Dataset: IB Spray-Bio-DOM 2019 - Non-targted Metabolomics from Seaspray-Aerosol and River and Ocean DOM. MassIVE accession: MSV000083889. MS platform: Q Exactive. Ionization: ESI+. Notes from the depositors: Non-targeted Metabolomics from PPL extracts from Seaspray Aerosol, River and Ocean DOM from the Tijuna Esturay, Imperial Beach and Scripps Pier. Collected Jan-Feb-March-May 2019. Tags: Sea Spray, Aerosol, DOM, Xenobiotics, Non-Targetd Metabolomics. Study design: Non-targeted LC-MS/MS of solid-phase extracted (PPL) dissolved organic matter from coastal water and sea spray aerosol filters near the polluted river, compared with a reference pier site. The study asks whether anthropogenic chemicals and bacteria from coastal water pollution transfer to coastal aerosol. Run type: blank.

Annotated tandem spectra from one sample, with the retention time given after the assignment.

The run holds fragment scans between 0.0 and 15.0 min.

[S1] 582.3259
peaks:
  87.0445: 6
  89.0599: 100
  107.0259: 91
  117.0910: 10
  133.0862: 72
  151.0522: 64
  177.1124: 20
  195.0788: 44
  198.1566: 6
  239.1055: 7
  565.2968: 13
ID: Ion C24H53ClNO12+, likely [M+NH4]+ of C24H49ClO12; structure open. Likely class: Organooxygen compounds. Retention time: 5.73 min.
Chance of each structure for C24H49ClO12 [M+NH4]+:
OCCOCCOCCOCCOCCOCCOCCOCCOCCOCCOCCOCCCl, p=47%
something else, p=53%
Fragment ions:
239.1055 = C10H20ClO4+
195.0788 = C8H16ClO3+
177.1124 = C8H17O4+
151.0522 = C6H12ClO2+
133.0862 = C6H13O3+
117.0910 = C6H13O2+
107.0259 = C4H8ClO+
89.0599 = C4H9O2+
87.0445 = C4H7O2+

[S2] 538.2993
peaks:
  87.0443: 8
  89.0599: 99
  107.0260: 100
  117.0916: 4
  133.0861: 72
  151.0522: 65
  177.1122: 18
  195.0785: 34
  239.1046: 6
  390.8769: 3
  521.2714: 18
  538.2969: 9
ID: Ion C22H49ClNO11+, likely [M+NH4]+ of C22H45ClO11; structure open. Likely class: Organooxygen compounds. Retention time: 5.59 min.
Chance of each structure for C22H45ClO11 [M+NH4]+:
OCCOCCOCCOCCOCCOCCOCCOCCOCCOCCOCCCl, p=46%
something else, p=54%
Fragment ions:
538.2969 = C22H49ClNO11+ precursor
521.2714 = C22H46ClO11+ loss of NH3
239.1046 = C10H20ClO4+
195.0785 = C8H16ClO3+
177.1122 = C8H17O4+
151.0522 = C6H12ClO2+
133.0861 = C6H13O3+
117.0916 = C6H13O2+
107.0260 = C4H8ClO+
89.0599 = C4H9O2+
87.0443 = C4H7O2+

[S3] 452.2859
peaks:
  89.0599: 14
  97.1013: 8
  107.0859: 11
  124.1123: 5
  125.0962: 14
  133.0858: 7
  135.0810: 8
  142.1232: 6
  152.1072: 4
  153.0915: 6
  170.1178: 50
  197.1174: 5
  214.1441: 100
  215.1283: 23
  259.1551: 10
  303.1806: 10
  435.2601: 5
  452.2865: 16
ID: Precursor ion composition C21H42NO9+; no structure assigned. Retention time: 5.54 min.
Fragment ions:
452.2865 = C21H42NO9+ precursor
435.2601 = C21H39O9+ loss of NH3
303.1806 = C15H27O6+
259.1551 = C13H23O5+
215.1283 = C11H19O4+
214.1441 = C11H20NO3+
197.1174 = C11H17O3+
170.1178 = C9H16NO2+
153.0915 = C9H13O2+
135.0810 = C9H11O+
133.0858 = C6H13O3+
125.0962 = C8H13O+
107.0859 = C8H11+
97.1013 = C7H13+
89.0599 = C4H9O2+

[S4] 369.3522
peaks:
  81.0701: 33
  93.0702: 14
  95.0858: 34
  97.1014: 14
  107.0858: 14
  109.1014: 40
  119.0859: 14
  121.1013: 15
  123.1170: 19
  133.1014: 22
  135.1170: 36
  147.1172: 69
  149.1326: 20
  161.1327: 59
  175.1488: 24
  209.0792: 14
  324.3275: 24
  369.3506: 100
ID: Ion formula C27H45+; adduct and structure open. Likely class: Steroids and steroid derivatives. Retention time: 11.68 min.
Fragment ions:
369.3506 = C27H45+ precursor
175.1488 = C13H19+
161.1327 = C12H17+
149.1326 = C11H17+
147.1172 = C11H15+
135.1170 = C10H15+
133.1014 = C10H13+
123.1170 = C9H15+
121.1013 = C9H13+
119.0859 = C9H11+
109.1014 = C8H13+
107.0858 = C8H11+
97.1014 = C7H13+
95.0858 = C7H11+
93.0702 = C7H9+
81.0701 = C6H9+

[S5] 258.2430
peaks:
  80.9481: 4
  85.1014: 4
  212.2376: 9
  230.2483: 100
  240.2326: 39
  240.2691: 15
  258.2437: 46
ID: Ion formula C15H32NO2+; adduct and structure open. Retention time: 10.43 min.
Fragment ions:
258.2437 = C15H32NO2+ precursor
240.2326 = C15H30NO+ loss of H2O
230.2483 = C14H32NO+ loss of CO
212.2376 = C14H30N+ loss of CH2O2

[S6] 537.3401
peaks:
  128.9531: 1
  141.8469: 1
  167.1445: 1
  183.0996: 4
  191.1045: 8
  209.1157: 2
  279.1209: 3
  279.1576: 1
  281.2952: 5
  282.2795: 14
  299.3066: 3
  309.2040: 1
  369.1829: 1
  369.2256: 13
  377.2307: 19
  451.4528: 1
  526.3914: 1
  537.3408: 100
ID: Ion C28H50NaO8+, likely [M+Na]+ of C28H50O8; structure open. Retention time: 10.82 min.
Fragment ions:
537.3408 = C28H50NaO8+ precursor
377.2307 = C20H34NaO5+
369.2256 = C18H34NaO6+
309.2040 = C16H30NaO4+
279.1209 = C13H20NaO5+
209.1157 = C10H18NaO3+
191.1045 = C10H16NaO2+
183.0996 = C8H16NaO3+

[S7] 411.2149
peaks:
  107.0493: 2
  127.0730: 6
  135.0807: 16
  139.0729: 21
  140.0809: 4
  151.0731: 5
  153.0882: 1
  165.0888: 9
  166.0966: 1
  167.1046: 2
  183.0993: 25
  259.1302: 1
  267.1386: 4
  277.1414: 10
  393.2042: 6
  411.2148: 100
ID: Ion C21H27N6O3+, likely [M+H]+ of C21H26N6O3; structure open. Likely class: Benzene and substituted derivatives. Retention time: 6.43 min.
Chance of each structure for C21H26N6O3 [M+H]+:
CC(C)(c1ccc(O)cc1)c1ccc(OCC(O)CNc2nc(N)nc(N)n2)cc1 (in silico), p=21%
something else, p=79%
Fragment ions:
411.2148 = C21H27N6O3+ precursor
393.2042 = C21H25N6O2+ loss of H2O
277.1414 = C12H17N6O2+
259.1302 = C12H15N6O+
183.0993 = C6H11N6O+
167.1046 = C6H11N6+
165.0888 = C6H9N6+
135.0807 = C9H11O+
107.0493 = C7H7O+

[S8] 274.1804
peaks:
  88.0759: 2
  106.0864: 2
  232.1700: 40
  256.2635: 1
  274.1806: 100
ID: Ion formula C17H24NO2+; adduct and structure open. Retention time: 10.85 min.
Fragment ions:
274.1806 = C17H24NO2+ precursor
232.1700 = C15H22NO+ loss of C2H2O
106.0864 = C4H12NO2+
88.0759 = C4H10NO+

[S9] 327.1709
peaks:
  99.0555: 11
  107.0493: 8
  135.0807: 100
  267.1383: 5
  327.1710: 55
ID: Ion C19H23N2O3+, likely [M+H]+ of C19H22N2O3; structure open. Likely class: Benzene and substituted derivatives. Retention time: 6.65 min.
Chance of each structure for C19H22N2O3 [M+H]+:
CC(C)(c1ccc(O)cc1)c1ccc(OCC2CN=C(N)O2)cc1 (in silico), p=20%
something else, p=80%
Fragment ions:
327.1710 = C19H23N2O3+ precursor
267.1383 = C18H19O2+ loss of CH4N2O
135.0807 = C9H11O+
107.0493 = C7H7O+
99.0555 = C4H7N2O+

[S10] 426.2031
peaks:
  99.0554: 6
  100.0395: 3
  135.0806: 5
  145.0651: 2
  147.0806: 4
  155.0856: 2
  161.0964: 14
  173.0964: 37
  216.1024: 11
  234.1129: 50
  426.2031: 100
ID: Ion formula C23H28N3O5+; adduct and structure open. Retention time: 6.81 min.
Fragment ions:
426.2031 = C23H28N3O5+ precursor
234.1129 = C13H16NO3+
216.1024 = C13H14NO2+
173.0964 = C12H13O+
161.0964 = C11H13O+
147.0806 = C10H11O+
135.0806 = C9H11O+
100.0395 = C4H6NO2+
99.0554 = C4H7N2O+

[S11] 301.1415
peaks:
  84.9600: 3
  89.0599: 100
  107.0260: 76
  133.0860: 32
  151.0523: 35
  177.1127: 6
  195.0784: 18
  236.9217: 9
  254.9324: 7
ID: Ion C12H26ClO6+, likely [M+H]+ of C12H25ClO6; structure open. Likely class: Organooxygen compounds. Retention time: 4.50 min.
Chance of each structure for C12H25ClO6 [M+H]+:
OCCOCCOCCOCCOCCOCCCl, p=48%
something else, p=52%
Fragment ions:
195.0784 = C8H16ClO3+
177.1127 = C8H17O4+
151.0523 = C6H12ClO2+
133.0860 = C6H13O3+
107.0260 = C4H8ClO+
89.0599 = C4H9O2+
